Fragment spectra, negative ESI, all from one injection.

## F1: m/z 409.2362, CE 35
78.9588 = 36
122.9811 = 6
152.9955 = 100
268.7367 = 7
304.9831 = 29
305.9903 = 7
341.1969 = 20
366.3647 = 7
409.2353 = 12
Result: Composition C19H38O7P-; not identified further. Likely class: Glycerophospholipids. Possibly formed in the source. (p = 1.00). Retention time: 11.5 min.
Peaks: 78.9588: O3P-; 152.9955: C3H6O5P-; 409.2353: precursor

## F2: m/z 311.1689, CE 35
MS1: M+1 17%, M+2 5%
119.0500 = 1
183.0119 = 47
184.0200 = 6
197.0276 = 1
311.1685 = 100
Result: C17H27O3S-; most likely C17H28O3S as [M-H]-. No structure assigned. Likely class: Benzene and substituted derivatives. (p = 0.99). Retention time: 11.5 min.
Possible structures for C17H28O3S [M-H]- (probability): 4-undecan-3-ylbenzenesulfonic acid, CCCCCCCCC(CC)c1ccc(S(=O)(=O)O)cc1 (0.13); 4-undecan-6-ylbenzenesulfonic acid, CCCCCC(CCCCC)c1ccc(S(=O)(=O)O)cc1 (0.11); C11-LAS, CCCCCCC(CCCC)c1ccc(S(=O)(=O)O)cc1 (0.07); 4-undecan-2-ylbenzenesulfonic acid, CCCCCCCCCC(C)c1ccc(S(=O)(=O)O)cc1 (0.07); not listed (0.62)
Peaks: 183.0119: C8H7O3S-; 184.0200: C8H8O3S-•; 311.1685: precursor

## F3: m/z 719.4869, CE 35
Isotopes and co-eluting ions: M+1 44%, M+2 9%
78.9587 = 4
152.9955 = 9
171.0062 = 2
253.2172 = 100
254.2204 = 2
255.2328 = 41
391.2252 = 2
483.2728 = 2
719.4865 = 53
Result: phosphatidylglycerol (or its isomer BMP); PG 16:0_16:1; C38H73O10P; [M-H]-. Chain lengths come from the fragments; sn-positions and double-bond positions are open. Retention time: 11.6 min.
Peaks: 152.9955: C3H6O5P-; 253.2172: C16H29O2-; 255.2328: C16H31O2-; 719.4865: precursor

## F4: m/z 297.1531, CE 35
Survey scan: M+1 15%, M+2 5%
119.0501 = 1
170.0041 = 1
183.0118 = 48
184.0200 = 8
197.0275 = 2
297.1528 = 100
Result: C16H25O3S-; most likely C16H26O3S as [M-H]-. No structure assigned. Likely class: Benzene and substituted derivatives. (p = 1.00). Retention time: 11.6 min.
Possible structures for C16H26O3S [M-H]- (probability): 4-decan-3-ylbenzenesulfonic acid, CCCCCCCC(CC)c1ccc(S(=O)(=O)O)cc1 (0.19); 4-decan-2-ylbenzenesulfonic acid, CCCCCCCCC(C)c1ccc(S(=O)(=O)O)cc1 (0.07); 4-decylbenzenesulfonic acid, CCCCCCCCCCc1ccc(S(=O)(=O)O)cc1 (0.05); 4-decan-5-ylbenzenesulfonic acid, CCCCCC(CCCC)c1ccc(S(=O)(=O)O)cc1 (0.04); C10-LAS, CCCCCCC(CCC)c1ccc(S(=O)(=O)O)cc1 (0.04); not listed (0.61)
Peaks: 183.0118: C8H7O3S-; 184.0200: C8H8O3S-•; 297.1528: precursor

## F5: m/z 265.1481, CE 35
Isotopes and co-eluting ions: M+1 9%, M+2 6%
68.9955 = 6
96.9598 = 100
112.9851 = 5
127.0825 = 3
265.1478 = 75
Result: [M-H]- of C12H26O4S: Dodecyl sulfate, CCCCCCCCCCCCOS(=O)(=O)O, or an isomer much like it. Likely class: Organic sulfuric acids and derivatives. (p = 0.90). Retention time: 11.6 min.
Possible structures for C12H26O4S [M-H]- (probability): Dodecyl sulfate, CCCCCCCCCCCCOS(=O)(=O)O (0.90); not listed (0.10)
Peaks: 96.9598: HO4S-; 265.1478: precursor

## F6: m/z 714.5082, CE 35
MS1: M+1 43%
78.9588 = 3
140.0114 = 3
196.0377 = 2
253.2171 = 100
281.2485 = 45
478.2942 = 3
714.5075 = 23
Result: PE 16:1_18:1, C39H74NO8P, [M-H]-; phosphatidylethanolamine by its class-specific fragments. Retention time: 11.6 min.
Peaks: 253.2171: C16H29O2-; 281.2485: C18H33O2-; 714.5075: precursor

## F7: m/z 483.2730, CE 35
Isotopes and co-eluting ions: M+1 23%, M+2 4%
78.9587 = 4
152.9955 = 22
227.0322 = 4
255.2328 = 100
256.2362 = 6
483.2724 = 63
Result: Lipid: LPG 16:0 (C22H45O9P, [M-H]-). Retention time: 11.6 min.
Peaks: 152.9955: C3H6O5P-; 227.0322: C6H12O7P-; 255.2328: C16H31O2-; 483.2724: precursor

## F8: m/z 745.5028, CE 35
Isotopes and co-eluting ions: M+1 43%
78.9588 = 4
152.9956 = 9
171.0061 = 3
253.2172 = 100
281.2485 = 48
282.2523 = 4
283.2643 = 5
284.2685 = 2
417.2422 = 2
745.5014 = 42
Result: Level 3: PG 16:1_18:1 | C40H75O10P | [M-H]-. Retention time: 11.6 min.
Peaks: 78.9588: O3P-; 152.9956: C3H6O5P-; 253.2172: C16H29O2-; 281.2485: C18H33O2-; 283.2643: C18H35O2-; 745.5014: precursor

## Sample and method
Species: Vibrio cholerae
Instrument: Thermo Fusion Orbitrap
This injection: material: bacterial cells; method: rp neg; strain: N16961 background; factor: mutanat; sample source: Bacterial origin
Study: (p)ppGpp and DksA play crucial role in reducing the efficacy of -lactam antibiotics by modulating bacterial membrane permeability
